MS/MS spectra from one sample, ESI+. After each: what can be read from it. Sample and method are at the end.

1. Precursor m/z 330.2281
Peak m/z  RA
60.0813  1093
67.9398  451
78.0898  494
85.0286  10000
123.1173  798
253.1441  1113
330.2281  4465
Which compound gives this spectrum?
CAR 10:1;O, C17H31NO5, [M+H]+; acylcarnitine by its class-specific fragments. RT = 3.1 min.
Peak assignments: 330.2281: C17H32NO5+ precursor | 253.1441: C14H21O4+ (C3H11NO lost) | 123.1173: C9H15+ | 85.0286: C4H5O2+ | 60.0813: C3H10N+

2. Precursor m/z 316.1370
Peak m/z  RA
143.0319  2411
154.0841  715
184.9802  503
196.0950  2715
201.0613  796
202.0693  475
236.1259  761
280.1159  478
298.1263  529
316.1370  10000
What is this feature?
Likely formula C12H23NO7 ([M+Na]+, ion C12H23NNaO7+). Confidence 0.98. RT = 0.4 min.
Structure candidates for C12H23NO7 [M+Na]+, most likely first: CC(C)CC(NC(C=O)C(O)C(O)C(O)CO)C(=O)O, p=0.09 | CCC(C)C(NC(C=O)C(O)C(O)C(O)CO)C(=O)O (in silico), p=0.08 | not listed, p=0.83
Peak assignments: 316.1370: C12H23NNaO7+ precursor | 298.1263: C12H21NNaO6+ (H2O lost) | 236.1259: C11H19NNaO3+ (CH4O4 lost) | 202.0693: C6H13NNaO5+ | 196.0950: C8H15NNaO3+ | 154.0841: C6H13NNaO2+ | 143.0319: C4H8NaO4+

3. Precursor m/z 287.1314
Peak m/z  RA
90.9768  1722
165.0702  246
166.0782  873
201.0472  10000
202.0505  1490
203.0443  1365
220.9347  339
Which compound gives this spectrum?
Best structure, with high confidence: 1-[(4-Chlorophenyl)phenylmethyl]piperazine, Clc1ccc(C(c2ccccc2)N2CCNCC2)cc1 (C17H19ClN2, [M+H]+). Class: Benzene and substituted derivatives. Confidence 0.97. RT = 3.7 min.
Structure candidates for C17H19ClN2 [M+H]+, most likely first: 1-[(4-Chlorophenyl)phenylmethyl]piperazine, Clc1ccc(C(c2ccccc2)N2CCNCC2)cc1, p=0.97 | not listed, p=0.03
Peak assignments: 201.0472: C13H10Cl+ (piece *C(c1ccccc1)c1ccc(Cl)cc1)

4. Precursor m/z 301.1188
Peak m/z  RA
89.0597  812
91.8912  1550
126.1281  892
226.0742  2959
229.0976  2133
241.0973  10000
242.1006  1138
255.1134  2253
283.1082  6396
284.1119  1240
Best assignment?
The ion is C16H17N2O4+. Confidence 1.00. RT = 3.2 min.
Peak assignments: 283.1082: C16H15N2O3+ (H2O lost) | 255.1134: C15H15N2O2+ (CH2O2 lost) | 241.0973: C14H13N2O2+ (C2H4O2 lost) | 229.0976: C13H13N2O2+ (C3H4O2 lost) | 226.0742: C13H10N2O2+•

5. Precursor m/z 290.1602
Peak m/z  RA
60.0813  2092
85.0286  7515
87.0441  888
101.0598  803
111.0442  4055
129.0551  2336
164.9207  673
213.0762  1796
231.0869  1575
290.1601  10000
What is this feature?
Lipid CAR 6:1;O2 (C13H23NO6, [M+H]+), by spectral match. RT = 0.6 min.
Peak assignments: 290.1601: C13H24NO6+ precursor | 231.0869: C10H15O6+ (C3H9N lost) | 213.0762: C10H13O5+ (C3H11NO lost) | 129.0551: C6H9O3+ | 111.0442: C6H7O2+ | 101.0598: C5H9O2+ | 85.0286: C4H5O2+ | 60.0813: C3H10N+

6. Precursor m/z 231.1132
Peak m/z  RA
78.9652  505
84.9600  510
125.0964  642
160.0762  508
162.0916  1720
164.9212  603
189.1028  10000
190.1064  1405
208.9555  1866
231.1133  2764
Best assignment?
The ion is C13H15N2O2+. Confidence 1.00. RT = 2.5 min.
Structure candidates for C13H14N2O2 [M+H]+, most likely first: COc1ccc2[nH]c3c(c2c1)CCN3C(C)=O, p=0.09 | 1-(7-methoxy-2-methyl-1,3-benzodiazepin-3-yl)ethanone, COc1ccc2c(c1)C=CN(C(C)=O)C(C)=N2, p=0.04 | not listed, p=0.87
Peak assignments: 231.1133: C13H15N2O2+ precursor | 189.1028: C11H13N2O+ (C2H2O lost) | 162.0916: C10H12NO+ (C3H3NO lost) | 160.0762: C10H10NO+ (C3H5NO lost)

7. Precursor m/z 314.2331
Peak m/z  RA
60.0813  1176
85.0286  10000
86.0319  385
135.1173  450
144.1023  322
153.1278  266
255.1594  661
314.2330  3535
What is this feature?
Lipid CAR 10:1 (C17H32NO4, [M]+), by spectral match. Class: acylcarnitine. RT = 3.8 min.
Peak assignments: 314.2330: C17H32NO4+ precursor | 255.1594: C14H23O4+ (C3H9N lost) | 153.1278: C10H17O+ | 135.1173: C10H15+ | 85.0286: C4H5O2+ | 60.0813: C3H10N+

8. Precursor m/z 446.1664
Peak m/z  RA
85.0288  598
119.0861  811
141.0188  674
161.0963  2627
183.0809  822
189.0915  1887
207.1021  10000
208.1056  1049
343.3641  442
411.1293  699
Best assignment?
Likely formula C19H24O11 ([M+NH4]+, ion C19H28NO11+). Confidence 0.94. RT = 2.7 min.
Peak assignments: 411.1293: C19H23O10+ (H2O + NH3 lost) | 207.1021: C12H15O3+ | 189.0915: C12H13O2+ | 183.0809: C13H11O+ | 161.0963: C11H13O+ | 141.0188: C6H5O4+ | 119.0861: C9H11+ | 85.0288: C4H5O2+

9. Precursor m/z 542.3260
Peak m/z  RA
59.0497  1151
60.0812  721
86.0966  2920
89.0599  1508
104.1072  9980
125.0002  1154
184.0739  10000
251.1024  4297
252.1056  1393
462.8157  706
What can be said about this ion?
lysophosphatidylcholine; LPC 20:5; C28H48NO7P; [M+H]+. RT = 4.9 min.
Peak assignments: 184.0739: C5H15NO4P+ | 125.0002: C2H6O4P+ | 104.1072: C5H14NO+ | 86.0966: C5H12N+ | 60.0812: C3H10N+ | 59.0497: C3H7O+

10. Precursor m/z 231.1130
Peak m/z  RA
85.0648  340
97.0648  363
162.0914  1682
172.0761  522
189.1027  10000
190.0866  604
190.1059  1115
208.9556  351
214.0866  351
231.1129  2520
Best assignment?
Likely formula C13H14N2O2 ([M+H]+, ion C13H15N2O2+). Confidence 0.71. RT = 3.4 min.
Structure candidates for C13H14N2O2 [M+H]+, most likely first: COc1ccc2[nH]c3c(c2c1)CCN3C(C)=O, p=0.09 | 1-(7-methoxy-2-methyl-1,3-benzodiazepin-3-yl)ethanone, COc1ccc2c(c1)C=CN(C(C)=O)C(C)=N2, p=0.04 | not listed, p=0.87
Peak assignments: 231.1129: C13H15N2O2+ precursor | 190.0866: C11H12NO2+ (C2H3N lost) | 189.1027: C11H13N2O+ (C2H2O lost) | 172.0761: C11H10NO+ (C2H5NO lost) | 162.0914: C10H12NO+ (C3H3NO lost)

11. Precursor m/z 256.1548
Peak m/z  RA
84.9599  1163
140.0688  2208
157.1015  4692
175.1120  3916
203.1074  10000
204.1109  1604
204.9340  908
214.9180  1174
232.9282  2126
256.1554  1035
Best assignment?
Likely formula C13H18O4 ([M+NH4]+, ion C13H22NO4+). Confidence 0.97. RT = 2.8 min.
Peak assignments: 256.1554: C13H22NO4+ precursor | 203.1074: C13H15O2+ (2 H2O + NH3 lost) | 175.1120: C12H15O+ (CH7NO3 lost) | 157.1015: C12H13+ (CH9NO4 lost)

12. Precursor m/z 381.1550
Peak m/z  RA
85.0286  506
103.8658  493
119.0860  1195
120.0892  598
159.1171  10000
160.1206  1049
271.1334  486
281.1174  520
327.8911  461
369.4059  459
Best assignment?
The ion is C19H25O8+. Confidence 0.99. RT = 3.0 min.
Peak assignments: 281.1174: C18H17O3+ | 271.1334: C17H19O3+ | 159.1171: C12H15+ | 119.0860: C9H11+ | 85.0286: C4H5O2+

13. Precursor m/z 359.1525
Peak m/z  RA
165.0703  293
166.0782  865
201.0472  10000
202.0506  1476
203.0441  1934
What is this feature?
Formula C20H23ClN2O2 ([M+H]+), rings plus double bonds: 10. No structure assigned. RT = 3.8 min.
Peak assignments: 201.0472: C13H10Cl+

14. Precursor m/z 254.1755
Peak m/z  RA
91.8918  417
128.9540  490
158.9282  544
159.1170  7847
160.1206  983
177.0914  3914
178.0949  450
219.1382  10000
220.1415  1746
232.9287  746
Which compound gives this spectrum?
Likely formula C14H20O3 ([M+NH4]+, ion C14H24NO3+). Class: Prenol lipids. Confidence 0.98. RT = 4.0 min.
Peak assignments: 219.1382: C14H19O2+ (H2O + NH3 lost) | 177.0914: C11H13O2+ (C3H11NO lost) | 159.1170: C12H15+ (C2H9NO3 lost)

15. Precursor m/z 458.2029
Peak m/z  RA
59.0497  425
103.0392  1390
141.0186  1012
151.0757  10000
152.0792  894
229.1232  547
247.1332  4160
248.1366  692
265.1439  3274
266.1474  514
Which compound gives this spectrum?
Likely formula C21H28O10 ([M+NH4]+, ion C21H32NO10+). Confidence 0.98. RT = 3.2 min.
Structure candidates for C21H28O10 [M+NH4]+, most likely first: gamma-CEHC glucuronide, Cc1c(OC2OC(C(=O)O)C(O)C(O)C2O)cc2c(c1C)OC(C)(CCC(=O)O)CC2, p=0.45 | not listed, p=0.55
Peak assignments: 265.1439: C15H21O4+ | 247.1332: C15H19O3+ | 229.1232: C15H17O2+ | 151.0757: C9H11O2+ | 141.0186: C6H5O4+ | 103.0392: C4H7O3+ | 59.0497: C3H7O+

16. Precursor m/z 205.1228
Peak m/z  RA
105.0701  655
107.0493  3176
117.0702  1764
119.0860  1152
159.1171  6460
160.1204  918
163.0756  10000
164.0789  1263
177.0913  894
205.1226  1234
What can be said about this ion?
The ion is C13H17O2+. Class: Phenylpropanoic acids. Confidence 1.00. RT = 3.4 min.
Peak assignments: 205.1226: C13H17O2+ precursor | 177.0913: C11H13O2+ (C2H4 lost) | 163.0756: C10H11O2+ (C3H6 lost) | 159.1171: C12H15+ (CH2O2 lost) | 119.0860: C9H11+ (C4H6O2 lost) | 117.0702: C9H9+ (C4H8O2 lost) | 107.0493: C7H7O+ (C6H10O lost) | 105.0701: C8H9+

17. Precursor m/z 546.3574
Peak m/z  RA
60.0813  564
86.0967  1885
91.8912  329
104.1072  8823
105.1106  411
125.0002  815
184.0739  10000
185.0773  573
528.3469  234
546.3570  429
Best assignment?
Lipid: LPC 20:3 (C28H52NO7P, [M+H]+). RT = 5.3 min.
Peak assignments: 546.3570: C28H53NO7P+ precursor | 184.0739: C5H15NO4P+ | 125.0002: C2H6O4P+ | 104.1072: C5H14NO+ | 86.0967: C5H12N+ | 60.0813: C3H10N+

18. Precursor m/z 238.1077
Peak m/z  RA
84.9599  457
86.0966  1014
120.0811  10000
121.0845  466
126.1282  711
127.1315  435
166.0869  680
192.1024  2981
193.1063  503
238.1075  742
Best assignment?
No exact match. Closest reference: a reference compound, C=CC(=O)NC(Cc1ccccc1)C(=O)O ([M+H]+ 220.0968), shifted by +18.0106 (+H2O). 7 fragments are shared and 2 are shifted. Ion formula C12H16NO4+. Suggests water added: a hydrated form, or a less dehydrated ion of the same compound. Treat the relationship as a lead only. RT = 2.8 min.
Peak assignments: 238.1075: C12H16NO4+ precursor | 192.1024: C11H14NO2+ (CH2O2 lost) | 166.0869: C9H12NO2+ (C3H4O2 lost) | 120.0811: C8H10N+ | 86.0966: C5H12N+

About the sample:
Organism: Homo sapiens
MS platform: Q Exactive
Material: serum
Project: U19 T1000 Serum Untargeted Metabolomics
Tags: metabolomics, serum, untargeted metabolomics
